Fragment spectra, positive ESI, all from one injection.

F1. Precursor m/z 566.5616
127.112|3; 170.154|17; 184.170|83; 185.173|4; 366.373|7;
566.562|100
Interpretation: Ion C35H72N3O2+, likely [M+H]+ of C35H71N3O2; structure open. Class: Fatty Acyls. Retention time: 595 s.
Peak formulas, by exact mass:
  127.112 C8H15O+
  170.154 C10H20NO+
  184.170 C11H22NO+
  366.373 C24H48NO+
  566.562 C35H72N3O2+ precursor
Structure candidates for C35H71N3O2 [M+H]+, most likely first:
  0.14 CCCCCCCCCCCCCCCCCCCC(=O)NCCCCNCCCNC(=O)CCCCCCC (in silico)
  0.86 something else

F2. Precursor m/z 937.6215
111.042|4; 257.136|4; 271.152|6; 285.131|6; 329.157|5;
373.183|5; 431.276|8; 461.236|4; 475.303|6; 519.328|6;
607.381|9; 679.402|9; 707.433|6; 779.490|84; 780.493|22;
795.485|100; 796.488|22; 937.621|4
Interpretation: Not annotated. Retention time: 596 s.

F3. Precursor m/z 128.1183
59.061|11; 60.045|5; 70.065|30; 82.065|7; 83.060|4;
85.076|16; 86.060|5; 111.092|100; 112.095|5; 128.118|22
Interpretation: The ion is C6H14N3+. Retention time: 597 s.
Peak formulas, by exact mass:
  59.061 C2H7N2+ loss of C4H7N
  70.065 C4H8N+ loss of C2H6N2
  82.065 C5H8N+ loss of CH6N2
  83.060 C4H7N2+ loss of C2H7N
  85.076 C4H9N2+ loss of C2H5N
  111.092 C6H11N2+ loss of NH3
  128.118 C6H14N3+ precursor
Structure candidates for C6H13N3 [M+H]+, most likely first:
  0.10 2-(2-methyl-4,5-dihydroimidazol-1-yl)ethanamine, CC1=NCCN1CCN
  0.90 something else

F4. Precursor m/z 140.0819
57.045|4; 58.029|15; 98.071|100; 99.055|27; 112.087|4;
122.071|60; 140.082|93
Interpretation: Ion C6H10N3O+, likely [M+H]+ of C6H9N3O; structure open. Retention time: 598 s.
Peak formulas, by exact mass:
  57.045 C2H5N2+ loss of C4H5NO
  58.029 C2H4NO+ loss of C4H6N2
  98.071 C4H8N3+ loss of C2H2O
  99.055 C4H7N2O+ loss of C2H3N
  112.087 C5H10N3+ loss of CO
  122.071 C6H8N3+ loss of H2O
  140.082 C6H10N3O+ precursor

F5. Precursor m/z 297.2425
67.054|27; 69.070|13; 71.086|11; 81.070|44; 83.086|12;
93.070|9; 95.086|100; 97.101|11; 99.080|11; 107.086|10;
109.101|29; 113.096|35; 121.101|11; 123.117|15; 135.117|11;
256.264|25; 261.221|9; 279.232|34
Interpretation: The ion is C18H33O3+. Retention time: 599 s.
Peak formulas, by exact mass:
  67.054 C5H7+
  69.070 C5H9+
  71.086 C5H11+
  81.070 C6H9+
  83.086 C6H11+
  93.070 C7H9+
  95.086 C7H11+
  97.101 C7H13+
  99.080 C6H11O+
  107.086 C8H11+
  109.101 C8H13+
  113.096 C7H13O+
  123.117 C9H15+
  135.117 C10H15+
  261.221 C18H29O+ loss of 2 H2O
  279.232 C18H31O2+ loss of H2O

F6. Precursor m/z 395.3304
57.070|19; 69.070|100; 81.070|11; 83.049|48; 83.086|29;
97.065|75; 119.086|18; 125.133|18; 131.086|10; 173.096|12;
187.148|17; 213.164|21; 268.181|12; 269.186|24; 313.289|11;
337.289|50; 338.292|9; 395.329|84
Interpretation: The ion is C28H43O+. Class: Steroids and steroid derivatives. Retention time: 599 s.
Peak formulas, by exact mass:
  57.070 C4H9+
  69.070 C5H9+
  81.070 C6H9+
  83.049 C5H7O+
  83.086 C6H11+
  97.065 C6H9O+
  119.086 C9H11+
  125.133 C9H17+
  131.086 C10H11+
  173.096 C12H13O+
  187.148 C14H19+
  213.164 C16H21+
  268.181 C19H24O+•
  313.289 C23H37+ loss of C5H6O
  337.289 C25H37+ loss of C3H6O
  395.329 C28H43O+ precursor

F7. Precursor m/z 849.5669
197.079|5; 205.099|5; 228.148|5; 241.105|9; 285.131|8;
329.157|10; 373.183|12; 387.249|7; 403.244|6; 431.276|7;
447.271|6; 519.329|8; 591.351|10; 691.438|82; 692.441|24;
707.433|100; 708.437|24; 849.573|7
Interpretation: No annotation. Retention time: 601 s.

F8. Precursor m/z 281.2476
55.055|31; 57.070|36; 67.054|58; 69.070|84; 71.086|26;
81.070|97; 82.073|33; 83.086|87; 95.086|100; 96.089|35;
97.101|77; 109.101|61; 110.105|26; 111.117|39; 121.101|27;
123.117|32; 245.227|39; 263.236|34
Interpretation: The ion is C18H33O2+. Class: Fatty Acyls. Retention time: 601 s.
Peak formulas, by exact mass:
  55.055 C4H7+
  57.070 C4H9+
  67.054 C5H7+
  69.070 C5H9+
  71.086 C5H11+
  81.070 C6H9+
  83.086 C6H11+
  95.086 C7H11+
  97.101 C7H13+
  109.101 C8H13+
  111.117 C8H15+
  123.117 C9H15+
  245.227 C18H29+ loss of 2 H2O
  263.236 C18H31O+ loss of H2O

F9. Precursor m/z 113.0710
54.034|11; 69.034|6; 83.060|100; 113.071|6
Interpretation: The ion is C5H9N2O+. Retention time: 602 s.
Peak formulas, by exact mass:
  54.034 C3H4N+ loss of C2H5NO
  69.034 C4H5O+ loss of CH4N2
  83.060 C4H7N2+ loss of CH2O
  113.071 C5H9N2O+ precursor
Structure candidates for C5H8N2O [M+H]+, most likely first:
  0.24 2H-pyrimidin-1-ylmethanol, OCN1C=CC=NC1
  0.03 N#CCCN1COC1 (in silico)
  0.73 something else

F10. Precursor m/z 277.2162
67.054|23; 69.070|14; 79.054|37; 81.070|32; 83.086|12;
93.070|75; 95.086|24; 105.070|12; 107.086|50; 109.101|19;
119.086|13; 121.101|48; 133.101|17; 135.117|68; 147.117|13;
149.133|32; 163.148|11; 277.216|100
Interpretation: The ion is C18H29O2+. Retention time: 602 s.
Peak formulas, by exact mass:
  67.054 C5H7+
  69.070 C5H9+
  79.054 C6H7+
  81.070 C6H9+
  83.086 C6H11+
  93.070 C7H9+
  95.086 C7H11+
  105.070 C8H9+
  107.086 C8H11+
  109.101 C8H13+
  119.086 C9H11+
  133.101 C10H13+
  135.117 C10H15+
  147.117 C11H15+
  149.133 C11H17+
  163.148 C12H19+
  277.216 C18H29O2+ precursor

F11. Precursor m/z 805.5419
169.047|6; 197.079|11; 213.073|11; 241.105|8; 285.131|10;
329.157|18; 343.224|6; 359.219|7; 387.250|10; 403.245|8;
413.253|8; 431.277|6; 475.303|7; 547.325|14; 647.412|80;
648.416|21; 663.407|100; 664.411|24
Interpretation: Not annotated. Retention time: 603 s.

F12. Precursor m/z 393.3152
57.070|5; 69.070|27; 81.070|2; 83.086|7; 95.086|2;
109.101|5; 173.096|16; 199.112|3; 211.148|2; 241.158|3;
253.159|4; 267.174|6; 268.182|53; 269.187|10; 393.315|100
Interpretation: The ion is C28H41O+. Retention time: 603 s.
Peak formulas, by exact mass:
  57.070 C4H9+
  69.070 C5H9+
  81.070 C6H9+
  83.086 C6H11+
  95.086 C7H11+
  109.101 C8H13+
  173.096 C12H13O+
  199.112 C14H15O+
  211.148 C16H19+
  241.158 C17H21O+
  253.159 C18H21O+
  267.174 C19H23O+
  268.182 C19H24O+•
  393.315 C28H41O+ precursor

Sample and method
Source: Alternaria
MS platform: Q Exactive
Preparation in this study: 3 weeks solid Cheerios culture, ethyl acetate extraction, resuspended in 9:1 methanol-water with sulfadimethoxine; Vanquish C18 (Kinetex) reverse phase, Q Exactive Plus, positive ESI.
Material: fungal culture extract
Extract: ethyl acetate
Method: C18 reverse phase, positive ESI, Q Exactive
Time: 3 weeks
Project: Chemical and Genetic Fungal Diversity
Tags: LCMS, ALTERNARIA
Accession: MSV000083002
